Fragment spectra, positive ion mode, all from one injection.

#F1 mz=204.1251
84.0822 49 [C5H10N+]
84.9615 7
85.0291 100 [C4H5O2+]
90.9481 10
102.9725 9
112.1112 11 [C7H14N+]
118.9479 9
136.9556 18
158.9749 7
199.9870 9
Identity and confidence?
Composition C9H18NO4+; not identified further. (p = 0.96). RT = 0.2 min

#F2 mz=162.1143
85.0305 27
86.0341 2
102.0933 25 [C5H12NO+]
103.0406 39 [C4H7O3+]
103.0973 1
162.1141 100 [precursor]
Identity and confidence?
Composition C7H16NO3+; not identified further. Likely class: Organonitrogen compounds. (p = 1.00). RT = 0.3 min

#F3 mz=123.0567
78.0354 6 [C5H4N+]
80.0512 61 [C5H6N+]
81.0541 2
96.0458 15 [C5H6NO+]
106.0311 2
123.0568 100 [precursor]
Identity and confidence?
Composition C6H7N2O+; not identified further. (p = 1.00). RT = 0.4 min

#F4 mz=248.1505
80.0521 9
85.0295 100 [C4H5O2+]
86.0318 5
103.0419 7
118.0865 6 [C5H12NO2+]
123.0569 57
136.0633 7
144.1031 7 [C7H14NO2+]
189.0766 11 [C8H13O5+]
248.1495 29 [precursor]
What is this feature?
Lipid: CAR 4:0;O (C11H21NO5, [M+H]+). Only the carbons, unsaturation and extra oxygens of the chain are known. RT = 0.4 min

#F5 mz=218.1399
83.0533 12
85.0299 100 [C4H5O2+]
96.0443 7 [C5H6NO+]
111.0450 9 [C6H7O2+]
123.0550 14
136.9343 5
137.0687 5
159.0646 5 [C7H11O4+]
166.0052 6
190.9637 6
What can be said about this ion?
Composition C10H20NO4+; not identified further. (p = 0.99). RT = 0.5 min

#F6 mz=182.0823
91.0553 100 [C7H7+]
92.0597 10
95.0498 30 [C6H7O+]
98.9851 8
119.0487 39 [C8H7O+]
123.0458 58 [C7H7O2+]
136.0767 36 [C8H10NO+]
147.0451 11 [C9H7O2+]
165.0579 18
182.0847 10
What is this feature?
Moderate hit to Tyrosine, NC(Cc1ccc(O)cc1)C(=O)O; C9H11NO3 as [M+H]+. The formula is firmer than the structure. RT = 0.5 min

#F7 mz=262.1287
84.0806 13 [C5H10N+]
85.0291 100 [C4H5O2+]
86.0986 27
90.0568 10 [C3H8NO2+]
136.9391 9
144.1032 11 [C7H14NO2+]
203.0519 9
215.1420 14
218.1396 8 [C10H20NO4+]
262.1293 36 [precursor]
Identity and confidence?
Fragments are those of a acylcarnitine. Mass fits CAR 4:1;O2, C11H19NO6, as [M+H]+. Only the carbons, unsaturation and extra oxygens of the chain are known. RT = 0.6 min

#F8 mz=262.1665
85.0299 100 [C4H5O2+]
100.0775 5 [C5H10NO+]
103.0577 5
120.0874 5
132.1000 6
136.0616 5 [C4H10NO4+]
144.1029 6 [C7H14NO2+]
166.0756 5
203.0540 9
215.1395 6
What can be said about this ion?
Fragments are those of a acylcarnitine. Mass fits CAR 5:0;O, C12H23NO5, as [M+H]+. RT = 0.7 min

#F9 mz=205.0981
85.0301 100 [C4H5O2+]
117.0589 20
118.0671 79 [C8H8N+]
130.0662 21 [C9H8N+]
132.0797 22 [C9H10N+]
142.0648 22 [C10H8N+]
143.0737 25
144.0826 15 [C10H10N+]
146.0620 45 [C9H8NO+]
188.0713 17 [C11H10NO2+]
Annotation?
C11H13N2O2+; most likely C11H12N2O2 as [M+H]+. No structure assigned. (p = 0.97). RT = 0.8 min.
Possible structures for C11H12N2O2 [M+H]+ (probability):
Tryptophan, NC(Cc1c[nH]c2ccccc12)C(=O)O 0.30
other 0.70

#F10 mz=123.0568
78.0353 13 [C5H4N+]
80.0512 81 [C5H6N+]
96.0463 21 [C5H6NO+]
123.0568 100 [precursor]
Annotation?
Best structure, with high confidence: Nicotinamide, NC(=O)c1cccnc1 (C6H6N2O, [M+H]+). (p = 0.91). RT = 0.9 min.
Possible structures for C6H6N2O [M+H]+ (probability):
Nicotinamide, NC(=O)c1cccnc1 0.91
other 0.09

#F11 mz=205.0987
85.0291 18
91.0571 19
115.0556 16 [C9H7+]
118.0671 100 [C8H8N+ from *c1c[nH]c2ccccc12]
130.0639 19 [C9H8N+ indolylmethyl (quinolinium)]
132.0829 27
143.0744 38
144.0819 37 [C10H10N+]
146.0629 50
188.0707 29 [C11H10NO2+]
What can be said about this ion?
Level 2: Tryptophan | C11H12N2O2 | [M+H]+ | NC(Cc1c[nH]c2ccccc12)C(=O)O Stereochemistry is not determined. RT = 1.4 min

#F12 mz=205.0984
115.0568 23
117.0602 22
118.0670 100 [C8H8N+]
130.0662 22 [C9H8N+]
132.0817 23 [C9H10N+]
142.0660 19 [C10H8N+]
143.0740 36
144.0819 29 [C10H10N+]
146.0623 54
188.0718 42 [C11H10NO2+]
Which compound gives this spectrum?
Composition C11H13N2O2+; not identified further. Likely class: Indoles and derivatives. (p = 0.92). RT = 1.9 min.
Possible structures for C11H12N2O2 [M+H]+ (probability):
Tryptophan, NC(Cc1c[nH]c2ccccc12)C(=O)O 0.23
other 0.77

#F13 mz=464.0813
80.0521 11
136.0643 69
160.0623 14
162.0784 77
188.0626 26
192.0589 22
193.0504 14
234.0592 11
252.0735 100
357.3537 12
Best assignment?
Best structure, with high confidence: N(6)-(1,2-dicarboxyethyl)-AMP, O=C(O)CC(Nc1ncnc2c1ncn2C1OC(COP(=O)(O)O)C(O)C1O)C(=O)O (C14H18N5O11P, [M+H]+). (p = 0.97). RT = 1.9 min.
Possible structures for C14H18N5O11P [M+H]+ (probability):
N(6)-(1,2-dicarboxyethyl)-AMP, O=C(O)CC(Nc1ncnc2c1ncn2C1OC(COP(=O)(O)O)C(O)C1O)C(=O)O 0.97
other 0.03

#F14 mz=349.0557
82.0420 5
84.0852 5
97.0302 13 [C5H5O2+]
110.0349 9
119.0359 8
136.0623 17
137.0470 100
138.0519 3
152.0584 4
276.0740 4
What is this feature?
Tentative: Inosine-5'-monophosphate (C10H13N4O8P, [M+H]+), O=c1[nH]cnc2c1ncn2C1OC(COP(=O)(O)O)C(O)C1O, or a close isomer. RT = 2.1 min

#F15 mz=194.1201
79.0564 24
87.0475 10
105.0475 20
105.0699 10 [C8H9+]
107.0497 59 [C7H7O+]
108.0553 12
116.9670 15
135.0457 100 [C8H7O2+]
164.9830 12
194.1176 14 [precursor]
Best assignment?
Composition C11H16NO2+; not identified further. (p = 0.92). RT = 2.1 min

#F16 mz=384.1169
136.0628 40 [C5H6N5+ protonated adenine]
148.0639 17
162.0793 87
188.0585 41
192.0531 31
206.0692 8
234.0638 16
252.0746 100 [C9H10N5O4+ from *n1cnc2c(NC(CC(=O)O)C(=O)O)ncnc21]
253.0769 8
384.1170 10 [precursor]
Best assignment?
C14H17N5O8, seen as [M+H]+. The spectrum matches S-N6-succinyladenosine, O=C(O)CC(Nc1ncnc2c1ncn2C1OC(CO)C(O)C1O)C(=O)O (MSI level 2). No standard was run, so an isomer is possible. RT = 2.1 min

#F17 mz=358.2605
79.0557 4 [C6H7+]
81.0727 13
84.0823 4
85.0299 100 [C4H5O2+]
95.0870 13 [C7H11+]
119.0885 3
137.1360 4
145.0512 3
161.1359 3
358.2593 38 [precursor]
Annotation?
Level 3: CAR 12:1;O | C19H35NO5 | [M+H]+. Only the carbons, unsaturation and extra oxygens of the chain are known. RT = 2.7 min

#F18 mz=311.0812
80.0521 17
92.0509 100 [C6H6N+]
93.0557 15
108.0459 75 [C6H6NO+]
110.0622 15
141.0543 18 [C7H9O3+]
156.0120 13 [C6H6NO2S+]
156.0779 88 [C6H10N3O2+]
173.0608 13
311.0807 21 [precursor]
Which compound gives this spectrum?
Tentative: Sulfadimethoxine (C12H14N4O4S, [M+H]+), COc1cc(NS(=O)(=O)c2ccc(N)cc2)nc(OC)n1, or a close isomer. RT = 2.7 min

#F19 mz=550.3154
79.0583 5
86.0980 60 [C5H12N+]
93.0720 6
95.0867 5 [C7H11+]
104.1092 32
123.0564 3
125.0008 50 [C2H6O4P+]
184.0751 100
185.0812 7
550.3146 13 [precursor]
Identity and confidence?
Composition C26H49NO9P+; not identified further. (p = 0.93). RT = 2.9 min

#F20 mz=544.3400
86.0981 65 [C5H12N+]
87.1008 3
91.0563 4
98.9860 7 [H4O4P+]
104.1083 37 [C5H14NO+]
125.0015 54 [C2H6O4P+]
184.0747 100
185.0778 4
544.3395 12 [precursor]
Identity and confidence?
LPC 20:4, C28H50NO7P, [M+H]+; lysophosphatidylcholine by its class-specific fragments. RT = 3.4 min

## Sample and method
Organism: Mus musculus
Mass spectrometer: maXis
Run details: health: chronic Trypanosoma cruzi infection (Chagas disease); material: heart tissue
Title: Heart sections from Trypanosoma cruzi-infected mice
